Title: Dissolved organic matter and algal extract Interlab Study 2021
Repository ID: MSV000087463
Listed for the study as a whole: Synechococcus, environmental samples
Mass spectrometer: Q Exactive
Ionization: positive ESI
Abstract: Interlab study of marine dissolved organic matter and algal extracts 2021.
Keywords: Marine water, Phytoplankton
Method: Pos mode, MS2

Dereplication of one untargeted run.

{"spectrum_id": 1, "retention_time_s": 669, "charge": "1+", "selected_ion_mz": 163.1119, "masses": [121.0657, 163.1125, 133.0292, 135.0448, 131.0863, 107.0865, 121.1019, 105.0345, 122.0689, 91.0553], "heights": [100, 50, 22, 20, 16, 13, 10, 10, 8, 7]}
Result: Ion formula C11H15O+; adduct and structure open.
Fragment ions: 91.0553 C7H7+ (C4H8O lost) | 105.0345 C7H5O+ (C4H10 lost) | 107.0865 C8H11+ (C3H4O lost) | 121.0657 C8H9O+ (C3H6 lost) | 131.0863 C10H11+ (CH4O lost) | 163.1125 precursor

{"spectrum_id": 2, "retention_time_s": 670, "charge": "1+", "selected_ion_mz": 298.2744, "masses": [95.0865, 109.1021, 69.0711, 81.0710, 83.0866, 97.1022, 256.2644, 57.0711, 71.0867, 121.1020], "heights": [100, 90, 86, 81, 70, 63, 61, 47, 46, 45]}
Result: Ion formula C18H36NO2+; adduct and structure open.
Fragment ions: 57.0711 C4H9+ | 69.0711 C5H9+ | 71.0867 C5H11+ | 81.0710 C6H9+ | 83.0866 C6H11+ | 95.0865 C7H11+ | 97.1022 C7H13+ | 109.1021 C8H13+ (C10H23NO2 lost)

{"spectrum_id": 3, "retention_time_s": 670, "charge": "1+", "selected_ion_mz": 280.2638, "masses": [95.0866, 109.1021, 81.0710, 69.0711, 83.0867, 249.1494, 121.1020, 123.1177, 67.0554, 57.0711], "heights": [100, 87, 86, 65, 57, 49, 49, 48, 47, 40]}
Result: Ion formula C18H34NO+; adduct and structure open. Likely class: Fatty Acyls.
Fragment ions: 57.0711 C4H9+ | 67.0554 C5H7+ | 69.0711 C5H9+ | 81.0710 C6H9+ (C12H25NO lost) | 83.0867 C6H11+ (C12H23NO lost) | 95.0866 C7H11+ (C11H23NO lost) | 109.1021 C8H13+ (C10H21NO lost) | 123.1177 C9H15+ (C9H19NO lost)

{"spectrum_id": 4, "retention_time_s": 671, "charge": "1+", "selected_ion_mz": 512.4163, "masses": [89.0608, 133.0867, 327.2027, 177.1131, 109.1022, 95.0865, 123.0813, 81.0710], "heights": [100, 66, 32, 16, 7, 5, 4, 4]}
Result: C26H58NO8+; most likely C26H54O8 as [M+NH4]+. No structure assigned. Likely class: Organooxygen compounds.
Fragment ions: 81.0710 C6H9+ | 89.0608 C4H9O2+ | 95.0865 C7H11+ | 109.1022 C8H13+ | 177.1131 C8H17O4+
Structure candidates for C26H54O8 [M+NH4]+, most likely first: Dodecylheptaglycol, CCCCCCCCCCCCOCCOCCOCCOCCOCCOCCOCCO, p=30% | CCCCCCCCCCC(C)OCCOCCOCCOCCOCCOCCOCCO (in silico), p=5% | not listed, p=65%

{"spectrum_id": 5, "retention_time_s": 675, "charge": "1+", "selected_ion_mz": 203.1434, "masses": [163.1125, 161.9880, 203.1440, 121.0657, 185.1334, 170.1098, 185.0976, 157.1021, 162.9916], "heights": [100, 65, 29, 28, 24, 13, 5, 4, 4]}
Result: Ion formula C14H19O+; adduct and structure open.
Fragment ions: 121.0657 C8H9O+ (C6H10 lost) | 157.1021 C12H13+ (C2H6O lost) | 163.1125 C11H15O+ (C3H4 lost) | 170.1098 C13H14+• | 185.1334 C14H17+ (H2O lost) | 203.1440 precursor

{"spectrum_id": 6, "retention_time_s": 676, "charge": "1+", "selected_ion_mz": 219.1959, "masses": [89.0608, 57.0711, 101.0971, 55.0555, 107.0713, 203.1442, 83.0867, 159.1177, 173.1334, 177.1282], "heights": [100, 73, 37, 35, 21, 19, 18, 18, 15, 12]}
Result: C12H27O3+; most likely C12H26O3 as [M+H]+. No structure assigned. Likely class: Organooxygen compounds.
Fragment ions: 55.0555 C4H7+ (C8H20O3 lost) | 57.0711 C4H9+ (C8H18O3 lost) | 83.0867 C6H11+ (C6H16O3 lost) | 101.0971 C6H13O+ (C6H14O2 lost) | 107.0713 C4H11O3+ (C8H16 lost)
Structure candidates for C12H26O3 [M+H]+, most likely first: 1-[2-(2-butoxyethoxy)ethoxy]butane, CCCCOCCOCCOCCCC, p=48% | not listed, p=52%

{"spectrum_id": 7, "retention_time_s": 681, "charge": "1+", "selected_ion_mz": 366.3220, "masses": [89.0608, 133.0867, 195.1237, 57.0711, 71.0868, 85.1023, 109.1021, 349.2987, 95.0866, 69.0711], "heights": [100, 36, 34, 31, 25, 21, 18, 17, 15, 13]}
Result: C19H44NO5+; most likely C19H40O5 as [M+NH4]+. No structure assigned. Likely class: Organooxygen compounds.
Fragment ions: 57.0711 C4H9+ | 69.0711 C5H9+ | 71.0868 C5H11+ | 85.1023 C6H13+ | 95.0866 C7H11+ | 109.1021 C8H13+ | 195.1237 C8H19O5+ (C11H25N lost) | 349.2987 C19H41O5+ (NH3 lost)
Structure candidates for C19H40O5 [M+NH4]+, most likely first: 2-[2-[2-(2-undecoxyethoxy)ethoxy]ethoxy]ethanol, CCCCCCCCCCCOCCOCCOCCOCCO, p=50% | 2-[2-[2-[2-(9-methyldecoxy)ethoxy]ethoxy]ethoxy]ethanol, CC(C)CCCCCCCCOCCOCCOCCOCCO, p=4% | not listed, p=46%

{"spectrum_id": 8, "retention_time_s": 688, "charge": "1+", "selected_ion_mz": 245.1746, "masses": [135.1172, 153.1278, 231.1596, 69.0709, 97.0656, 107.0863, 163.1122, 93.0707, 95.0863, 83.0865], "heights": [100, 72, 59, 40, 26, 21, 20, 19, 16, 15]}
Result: C13H25O4+; most likely C13H24O4 as [M+H]+. No structure assigned. Likely class: Fatty Acyls.
Fragment ions: 69.0709 C5H9+ (C8H16O4 lost) | 83.0865 C6H11+ (C7H14O4 lost) | 93.0707 C7H9+ (C6H16O4 lost) | 95.0863 C7H11+ (C6H14O4 lost) | 97.0656 C6H9O+ (C7H16O3 lost) | 107.0863 C8H11+ (C5H14O4 lost) | 135.1172 C10H15+ (C3H10O4 lost) | 153.1278 C10H17O+ (C3H8O3 lost)
Structure candidates for C13H24O4 [M+H]+, most likely first: Dimethyl undecanedioate, COC(=O)CCCCCCCCCC(=O)OC, p=14% | 12-methoxy-12-oxododecanoic acid, COC(=O)CCCCCCCCCCC(=O)O, p=4% | not listed, p=82%

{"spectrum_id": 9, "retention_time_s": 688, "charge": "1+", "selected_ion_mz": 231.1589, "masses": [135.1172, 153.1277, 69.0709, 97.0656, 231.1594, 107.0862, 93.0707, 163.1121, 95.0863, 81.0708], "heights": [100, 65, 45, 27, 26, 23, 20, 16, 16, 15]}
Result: Ion formula C12H23O4+; adduct and structure open. Co-elutes with 8, which gives this ion as a fragment: possibly formed in the source.
Fragment ions: 69.0709 C5H9+ (C7H14O4 lost) | 81.0708 C6H9+ (C6H14O4 lost) | 93.0707 C7H9+ (C5H14O4 lost) | 95.0863 C7H11+ (C5H12O4 lost) | 97.0656 C6H9O+ (C6H14O3 lost) | 107.0862 C8H11+ (C4H12O4 lost) | 135.1172 C10H15+ (C2H8O4 lost) | 231.1594 precursor

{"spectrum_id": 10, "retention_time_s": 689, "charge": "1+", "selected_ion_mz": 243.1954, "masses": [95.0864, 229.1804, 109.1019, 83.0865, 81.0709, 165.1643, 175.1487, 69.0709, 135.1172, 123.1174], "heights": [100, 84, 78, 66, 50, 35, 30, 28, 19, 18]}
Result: C14H27O3+; most likely C14H26O3 as [M+H]+. No structure assigned.
Fragment ions: 69.0709 C5H9+ (C9H18O3 lost) | 81.0709 C6H9+ (C8H18O3 lost) | 83.0865 C6H11+ (C8H16O3 lost) | 95.0864 C7H11+ (C7H16O3 lost) | 109.1019 C8H13+ (C6H14O3 lost) | 123.1174 C9H15+ (C5H12O3 lost) | 165.1643 C12H21+ (C2H6O3 lost)
Structure candidates for C14H26O3 [M+H]+, most likely first: methyl 11-oxotridecanoate, CCC(=O)CCCCCCCCCC(=O)OC, p=14% | not listed, p=86%

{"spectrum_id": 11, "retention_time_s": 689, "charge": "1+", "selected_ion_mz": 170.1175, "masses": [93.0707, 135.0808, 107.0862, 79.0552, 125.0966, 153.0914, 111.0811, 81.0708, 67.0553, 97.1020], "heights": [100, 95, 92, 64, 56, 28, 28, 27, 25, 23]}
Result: Ion formula C9H16NO2+; adduct and structure open.
Fragment ions: 67.0553 C5H7+ (C4H9NO2 lost) | 79.0552 C6H7+ (C3H9NO2 lost) | 81.0708 C6H9+ (C3H7NO2 lost) | 93.0707 C7H9+ (C2H7NO2 lost) | 97.1020 C7H13+ (C2H3NO2 lost) | 107.0862 C8H11+ (CH5NO2 lost) | 111.0811 C7H11O+ (C2H5NO lost) | 125.0966 C8H13O+ (CH3NO lost)

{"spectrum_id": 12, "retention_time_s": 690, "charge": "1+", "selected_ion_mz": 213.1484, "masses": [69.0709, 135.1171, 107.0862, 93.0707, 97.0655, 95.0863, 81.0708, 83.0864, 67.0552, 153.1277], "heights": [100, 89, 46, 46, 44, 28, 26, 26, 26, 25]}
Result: Ion formula C12H21O3+; adduct and structure open.
Fragment ions: 67.0552 C5H7+ (C7H14O3 lost) | 69.0709 C5H9+ (C7H12O3 lost) | 81.0708 C6H9+ (C6H12O3 lost) | 83.0864 C6H11+ (C6H10O3 lost) | 93.0707 C7H9+ (C5H12O3 lost) | 95.0863 C7H11+ (C5H10O3 lost) | 97.0655 C6H9O+ (C6H12O2 lost) | 107.0862 C8H11+ (C4H10O3 lost) | 135.1171 C10H15+ (C2H6O3 lost)

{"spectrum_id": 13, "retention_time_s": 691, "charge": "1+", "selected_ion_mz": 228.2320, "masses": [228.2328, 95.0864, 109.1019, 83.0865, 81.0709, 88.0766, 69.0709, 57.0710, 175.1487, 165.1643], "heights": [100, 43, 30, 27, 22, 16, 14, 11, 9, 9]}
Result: C14H30NO+; most likely C14H29NO as [M+H]+. No structure assigned.
Fragment ions: 57.0710 C4H9+ (C10H21NO lost) | 69.0709 C5H9+ (C9H21NO lost) | 81.0709 C6H9+ (C8H21NO lost) | 83.0865 C6H11+ (C8H19NO lost) | 88.0766 C4H10NO+ (C10H20 lost) | 95.0864 C7H11+ (C7H19NO lost) | 109.1019 C8H13+ (C6H17NO lost) | 165.1643 C12H21+ (C2H9NO lost) | 228.2328 precursor
Structure candidates for C14H29NO [M+H]+, most likely first: 2-aminotetradec-3-en-1-ol, CCCCCCCCCCC=CC(N)CO, p=27% | not listed, p=73%

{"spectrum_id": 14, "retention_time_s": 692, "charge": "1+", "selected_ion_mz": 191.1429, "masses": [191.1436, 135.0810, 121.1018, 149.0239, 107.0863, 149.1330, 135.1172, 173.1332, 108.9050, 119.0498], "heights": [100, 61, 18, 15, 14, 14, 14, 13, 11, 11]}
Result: Ion formula C13H19O+; adduct and structure open.
Fragment ions: 107.0863 C8H11+ (C5H8O lost) | 119.0498 C8H7O+ (C5H12 lost) | 135.1172 C10H15+ (C3H4O lost) | 149.1330 C11H17+ (C2H2O lost) | 173.1332 C13H17+ (H2O lost) | 191.1436 precursor

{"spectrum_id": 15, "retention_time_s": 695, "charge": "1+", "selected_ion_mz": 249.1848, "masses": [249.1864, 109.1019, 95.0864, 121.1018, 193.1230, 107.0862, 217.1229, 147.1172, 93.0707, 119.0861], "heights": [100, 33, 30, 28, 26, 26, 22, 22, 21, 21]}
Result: Ion formula C16H25O2+; adduct and structure open.
Fragment ions: 93.0707 C7H9+ (C9H16O2 lost) | 95.0864 C7H11+ (C9H14O2 lost) | 107.0862 C8H11+ (C8H14O2 lost) | 109.1019 C8H13+ (C8H12O2 lost) | 119.0861 C9H11+ (C7H14O2 lost) | 147.1172 C11H15+ (C5H10O2 lost) | 249.1864 precursor

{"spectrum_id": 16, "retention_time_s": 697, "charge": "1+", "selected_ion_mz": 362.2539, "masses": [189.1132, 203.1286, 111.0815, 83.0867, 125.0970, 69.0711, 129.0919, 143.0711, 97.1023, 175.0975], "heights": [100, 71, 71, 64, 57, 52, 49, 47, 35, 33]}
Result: C18H36NO6+; most likely C18H32O6 as [M+NH4]+. No structure assigned. Likely class: Fatty Acyls.
Fragment ions: 69.0711 C5H9+ | 83.0867 C6H11+ | 97.1023 C7H13+ | 111.0815 C7H11O+ | 125.0970 C8H13O+ | 129.0919 C7H13O2+ | 143.0711 C7H11O3+ | 175.0975 C8H15O4+ (C10H21NO2 lost) | 189.1132 C9H17O4+ (C9H19NO2 lost) | 203.1286 C10H19O4+ (C8H17NO2 lost)

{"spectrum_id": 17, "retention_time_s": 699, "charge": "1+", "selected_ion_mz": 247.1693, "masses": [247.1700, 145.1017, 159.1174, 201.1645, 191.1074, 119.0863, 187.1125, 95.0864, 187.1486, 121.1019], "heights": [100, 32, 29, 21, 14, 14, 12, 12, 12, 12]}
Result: Ion formula C16H23O2+; adduct and structure open.
Fragment ions: 95.0864 C7H11+ (C9H12O2 lost) | 119.0863 C9H11+ (C7H12O2 lost) | 159.1174 C12H15+ (C4H8O2 lost) | 187.1125 C13H15O+ (C3H8O lost) | 247.1700 precursor

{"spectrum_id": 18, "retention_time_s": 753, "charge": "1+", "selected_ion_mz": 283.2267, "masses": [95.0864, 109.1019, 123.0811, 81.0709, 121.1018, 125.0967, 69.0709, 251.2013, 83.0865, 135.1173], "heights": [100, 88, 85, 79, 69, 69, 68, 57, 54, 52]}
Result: Ion formula C17H31O3+; adduct and structure open.
Fragment ions: 69.0709 C5H9+ | 81.0709 C6H9+ | 83.0865 C6H11+ | 95.0864 C7H11+ (C10H20O3 lost) | 109.1019 C8H13+ (C9H18O3 lost) | 125.0967 C8H13O+ (C9H18O2 lost) | 135.1173 C10H15+ (C7H16O3 lost)

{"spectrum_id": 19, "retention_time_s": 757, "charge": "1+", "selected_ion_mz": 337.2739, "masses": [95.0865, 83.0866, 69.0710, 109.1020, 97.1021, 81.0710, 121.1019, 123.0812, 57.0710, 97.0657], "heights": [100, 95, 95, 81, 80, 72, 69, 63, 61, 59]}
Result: Ion formula C21H37O3+; adduct and structure open.
Fragment ions: 57.0710 C4H9+ | 69.0710 C5H9+ | 81.0710 C6H9+ | 83.0866 C6H11+ | 95.0865 C7H11+ | 97.0657 C6H9O+ | 97.1021 C7H13+ | 109.1020 C8H13+

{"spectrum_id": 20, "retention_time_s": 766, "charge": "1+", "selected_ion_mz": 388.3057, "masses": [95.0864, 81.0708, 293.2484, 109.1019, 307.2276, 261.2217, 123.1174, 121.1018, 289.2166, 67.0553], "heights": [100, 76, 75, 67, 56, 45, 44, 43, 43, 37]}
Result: C21H42NO5+; most likely C21H38O5 as [M+NH4]+. No structure assigned.
Fragment ions: 67.0553 C5H7+ | 81.0708 C6H9+ | 95.0864 C7H11+ | 109.1019 C8H13+ | 123.1174 C9H15+

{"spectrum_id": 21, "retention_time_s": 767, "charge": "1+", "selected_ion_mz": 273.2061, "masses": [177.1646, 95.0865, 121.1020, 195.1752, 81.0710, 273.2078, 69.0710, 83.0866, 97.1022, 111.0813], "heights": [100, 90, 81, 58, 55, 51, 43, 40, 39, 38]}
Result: C15H29O4+; most likely C15H28O4 as [M+H]+. No structure assigned. Likely class: Fatty Acyls.
Fragment ions: 69.0710 C5H9+ | 81.0710 C6H9+ (C9H20O4 lost) | 83.0866 C6H11+ (C9H18O4 lost) | 95.0865 C7H11+ (C8H18O4 lost) | 97.1022 C7H13+ (C8H16O4 lost) | 111.0813 C7H11O+ (C8H18O3 lost) | 177.1646 C13H21+ (C2H8O4 lost) | 195.1752 C13H23O+ (C2H6O3 lost) | 273.2078 precursor
Structure candidates for C15H28O4 [M+H]+, most likely first: 14-methoxy-14-oxotetradecanoic acid, COC(=O)CCCCCCCCCCCCC(=O)O, p=43% | Pentadecanedioic acid, O=C(O)CCCCCCCCCCCCCC(=O)O, p=6% | not listed, p=51%

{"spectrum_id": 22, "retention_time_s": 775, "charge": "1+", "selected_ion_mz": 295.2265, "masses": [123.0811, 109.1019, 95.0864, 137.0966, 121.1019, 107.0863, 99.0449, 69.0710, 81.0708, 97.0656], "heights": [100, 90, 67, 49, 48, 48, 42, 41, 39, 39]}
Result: Ion formula C18H31O3+; adduct and structure open.
Fragment ions: 69.0710 C5H9+ | 81.0708 C6H9+ | 95.0864 C7H11+ | 97.0656 C6H9O+ (C12H22O2 lost) | 99.0449 C5H7O2+ (C13H24O lost) | 107.0863 C8H11+ (C10H20O3 lost) | 109.1019 C8H13+ (C10H18O3 lost) | 137.0966 C9H13O+ (C9H18O2 lost)

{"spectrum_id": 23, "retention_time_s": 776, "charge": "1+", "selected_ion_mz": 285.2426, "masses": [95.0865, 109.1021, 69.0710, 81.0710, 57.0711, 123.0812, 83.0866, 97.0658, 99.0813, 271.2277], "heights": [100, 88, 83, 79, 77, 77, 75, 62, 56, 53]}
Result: Level 3: related to the [M+H]+ ion of Methyl 12-hydroxyoctadecanoate, CCCCCCC(O)CCCCCCCCCCC(=O)OC, with -C2H6 (-30.0470 Da). Formula C17H32O3, [M+H]+. The link is tentative.
Fragment ions: 57.0711 C4H9+ | 69.0710 C5H9+ | 81.0710 C6H9+ | 83.0866 C6H11+ | 95.0865 C7H11+ (C10H22O3 lost) | 97.0658 C6H9O+ (C11H24O2 lost) | 109.1021 C8H13+ (C9H20O3 lost)

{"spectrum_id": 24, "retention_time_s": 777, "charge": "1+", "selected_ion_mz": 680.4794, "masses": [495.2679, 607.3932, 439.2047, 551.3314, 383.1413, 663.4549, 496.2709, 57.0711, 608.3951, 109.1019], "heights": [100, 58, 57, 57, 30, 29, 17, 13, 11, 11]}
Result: Level 4: C35H66O9S | [M+NH4]+.
Fragment ions: 57.0711 C4H9+ | 109.1019 C8H13+ | 383.1413 C15H27O9S+ | 439.2047 C19H35O9S+ | 495.2679 C23H43O9S+ (C12H27N lost) | 551.3314 C27H51O9S+ (C8H19N lost) | 607.3932 C31H59O9S+ (C4H11N lost) | 663.4549 C35H67O9S+ (NH3 lost)

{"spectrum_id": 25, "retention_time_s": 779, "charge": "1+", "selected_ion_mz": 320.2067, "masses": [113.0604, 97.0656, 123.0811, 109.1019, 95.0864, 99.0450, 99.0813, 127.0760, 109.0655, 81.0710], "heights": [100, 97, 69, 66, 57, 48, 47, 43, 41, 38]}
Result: C15H30NO6+; most likely C15H26O6 as [M+NH4]+. No structure assigned.
Fragment ions: 81.0710 C6H9+ | 95.0864 C7H11+ | 97.0656 C6H9O+ | 99.0450 C5H7O2+ | 99.0813 C6H11O+ | 109.0655 C7H9O+ | 109.1019 C8H13+ | 113.0604 C6H9O2+ | 127.0760 C7H11O2+ (C8H19NO4 lost)
Structure candidates for C15H26O6 [M+NH4]+, most likely first: CC1(C)OCC(C2OC(C)(C)OC2C2COC(C)(C)O2)O1, p=21% | not listed, p=79%

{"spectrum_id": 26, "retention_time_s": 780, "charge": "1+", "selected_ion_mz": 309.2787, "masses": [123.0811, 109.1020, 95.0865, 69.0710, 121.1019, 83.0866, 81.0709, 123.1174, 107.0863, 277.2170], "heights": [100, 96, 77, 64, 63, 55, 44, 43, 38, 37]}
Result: Ion formula C20H37O2+; adduct and structure open.
Fragment ions: 69.0710 C5H9+ | 81.0709 C6H9+ | 83.0866 C6H11+ | 95.0865 C7H11+ | 107.0863 C8H11+ | 109.1020 C8H13+ | 123.1174 C9H15+ (C11H22O2 lost)

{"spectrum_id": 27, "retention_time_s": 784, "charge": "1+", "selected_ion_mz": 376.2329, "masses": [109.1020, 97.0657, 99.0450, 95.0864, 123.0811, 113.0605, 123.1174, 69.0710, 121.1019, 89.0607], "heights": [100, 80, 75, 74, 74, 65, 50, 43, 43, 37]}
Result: C18H34NO7+; most likely C18H30O7 as [M+NH4]+. No structure assigned.
Fragment ions: 69.0710 C5H9+ | 89.0607 C4H9O2+ | 95.0864 C7H11+ | 97.0657 C6H9O+ | 99.0450 C5H7O2+ | 109.1020 C8H13+ | 113.0605 C6H9O2+ | 123.1174 C9H15+

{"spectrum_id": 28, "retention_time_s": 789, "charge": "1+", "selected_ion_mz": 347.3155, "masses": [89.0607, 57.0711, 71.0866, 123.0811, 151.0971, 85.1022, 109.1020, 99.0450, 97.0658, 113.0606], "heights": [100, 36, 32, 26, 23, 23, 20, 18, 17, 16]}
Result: C20H43O4+; most likely C20H42O4 as [M+H]+. No structure assigned. Likely class: Organooxygen compounds.
Fragment ions: 57.0711 C4H9+ | 71.0866 C5H11+ | 85.1022 C6H13+ | 97.0658 C6H9O+ | 99.0450 C5H7O2+ | 109.1020 C8H13+ | 113.0606 C6H9O2+ | 151.0971 C6H15O4+ (C14H28 lost)
Structure candidates for C20H42O4 [M+H]+, most likely first: 2-[2-(2-tetradecoxyethoxy)ethoxy]ethanol, CCCCCCCCCCCCCCOCCOCCOCCO, p=52% | not listed, p=48%

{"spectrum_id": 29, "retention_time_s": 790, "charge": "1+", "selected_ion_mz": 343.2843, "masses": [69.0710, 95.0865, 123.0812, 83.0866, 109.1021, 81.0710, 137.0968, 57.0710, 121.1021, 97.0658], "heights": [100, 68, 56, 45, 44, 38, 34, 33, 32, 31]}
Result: C20H39O4+; most likely C20H38O4 as [M+H]+. No structure assigned.
Fragment ions: 57.0710 C4H9+ | 69.0710 C5H9+ | 81.0710 C6H9+ | 83.0866 C6H11+ | 95.0865 C7H11+ | 97.0658 C6H9O+ | 109.1021 C8H13+ | 137.0968 C9H13O+

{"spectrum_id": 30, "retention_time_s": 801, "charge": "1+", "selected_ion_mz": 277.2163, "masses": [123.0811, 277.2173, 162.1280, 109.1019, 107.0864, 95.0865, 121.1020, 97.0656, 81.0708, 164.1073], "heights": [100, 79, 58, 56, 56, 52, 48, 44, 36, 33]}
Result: Ion formula C18H29O2+; adduct and structure open.
Fragment ions: 81.0708 C6H9+ (C12H20O2 lost) | 95.0865 C7H11+ (C11H18O2 lost) | 97.0656 C6H9O+ (C12H20O lost) | 107.0864 C8H11+ (C10H18O2 lost) | 109.1019 C8H13+ (C10H16O2 lost) | 277.2173 precursor

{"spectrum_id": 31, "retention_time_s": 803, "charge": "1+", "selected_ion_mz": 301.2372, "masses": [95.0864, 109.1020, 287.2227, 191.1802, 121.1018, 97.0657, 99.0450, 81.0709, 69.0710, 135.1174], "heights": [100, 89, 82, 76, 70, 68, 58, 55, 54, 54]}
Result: C17H33O4+; most likely C17H32O4 as [M+H]+. No structure assigned. Likely class: Fatty Acyls.
Fragment ions: 69.0710 C5H9+ | 81.0709 C6H9+ | 95.0864 C7H11+ | 97.0657 C6H9O+ | 99.0450 C5H7O2+ | 109.1020 C8H13+ (C9H20O4 lost) | 135.1174 C10H15+ (C7H18O4 lost)
Structure candidates for C17H32O4 [M+H]+, most likely first: Dimethyl Pentadecanedioate, COC(=O)CCCCCCCCCCCCCC(=O)OC, p=15% | not listed, p=85%

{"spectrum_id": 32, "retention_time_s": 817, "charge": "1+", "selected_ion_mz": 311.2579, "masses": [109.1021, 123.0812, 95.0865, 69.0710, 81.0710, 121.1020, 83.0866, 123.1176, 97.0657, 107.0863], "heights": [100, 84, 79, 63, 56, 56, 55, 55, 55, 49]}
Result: Ion formula C19H35O3+; adduct and structure open.
Fragment ions: 69.0710 C5H9+ | 81.0710 C6H9+ | 83.0866 C6H11+ | 95.0865 C7H11+ | 97.0657 C6H9O+ | 107.0863 C8H11+ | 109.1021 C8H13+ | 123.1176 C9H15+ (C10H20O3 lost)

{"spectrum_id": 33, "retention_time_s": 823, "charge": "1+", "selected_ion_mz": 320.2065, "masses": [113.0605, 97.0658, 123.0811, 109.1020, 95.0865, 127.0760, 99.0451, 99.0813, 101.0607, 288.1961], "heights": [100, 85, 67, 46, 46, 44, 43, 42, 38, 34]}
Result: C15H30NO6+; most likely C15H26O6 as [M+NH4]+. No structure assigned.
Fragment ions: 95.0865 C7H11+ | 97.0658 C6H9O+ | 99.0451 C5H7O2+ | 99.0813 C6H11O+ | 101.0607 C5H9O2+ | 109.1020 C8H13+ | 113.0605 C6H9O2+ | 127.0760 C7H11O2+ (C8H19NO4 lost)
Structure candidates for C15H26O6 [M+NH4]+, most likely first: CC1(C)OCC(C2OC(C)(C)OC2C2COC(C)(C)O2)O1, p=21% | not listed, p=79%

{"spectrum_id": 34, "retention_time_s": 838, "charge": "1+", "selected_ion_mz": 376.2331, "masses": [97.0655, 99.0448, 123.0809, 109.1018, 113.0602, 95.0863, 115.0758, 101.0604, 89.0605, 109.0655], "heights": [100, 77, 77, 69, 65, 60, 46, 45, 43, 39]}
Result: C18H34NO7+; most likely C18H30O7 as [M+NH4]+. No structure assigned.
Fragment ions: 89.0605 C4H9O2+ | 95.0863 C7H11+ | 97.0655 C6H9O+ | 99.0448 C5H7O2+ | 101.0604 C5H9O2+ | 109.0655 C7H9O+ | 109.1018 C8H13+ | 113.0602 C6H9O2+ | 115.0758 C6H11O2+

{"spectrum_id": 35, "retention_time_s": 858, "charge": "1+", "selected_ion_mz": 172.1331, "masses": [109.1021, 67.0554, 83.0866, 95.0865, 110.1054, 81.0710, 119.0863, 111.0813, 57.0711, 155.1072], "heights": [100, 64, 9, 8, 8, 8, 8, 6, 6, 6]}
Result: Ion formula C9H18NO2+; adduct and structure open.
Fragment ions: 57.0711 C4H9+ (C5H9NO2 lost) | 67.0554 C5H7+ (C4H11NO2 lost) | 81.0710 C6H9+ (C3H9NO2 lost) | 83.0866 C6H11+ (C3H7NO2 lost) | 95.0865 C7H11+ (C2H7NO2 lost) | 109.1021 C8H13+ (CH5NO2 lost) | 111.0813 C7H11O+ (C2H7NO lost) | 119.0863 C9H11+ (2 H2O + NH3 lost) | 155.1072 C9H15O2+ (NH3 lost)

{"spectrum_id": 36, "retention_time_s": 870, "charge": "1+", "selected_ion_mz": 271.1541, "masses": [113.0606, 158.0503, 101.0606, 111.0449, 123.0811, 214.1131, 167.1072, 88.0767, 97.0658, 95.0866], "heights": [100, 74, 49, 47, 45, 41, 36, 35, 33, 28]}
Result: C14H23O5+; most likely C14H22O5 as [M+H]+. No structure assigned.
Fragment ions: 95.0866 C7H11+ (C7H12O5 lost) | 97.0658 C6H9O+ (C8H14O4 lost) | 101.0606 C5H9O2+ (C9H14O3 lost) | 111.0449 C6H7O2+ (C8H16O3 lost) | 113.0606 C6H9O2+ (C8H14O3 lost) | 167.1072 C10H15O2+ (C4H8O3 lost)
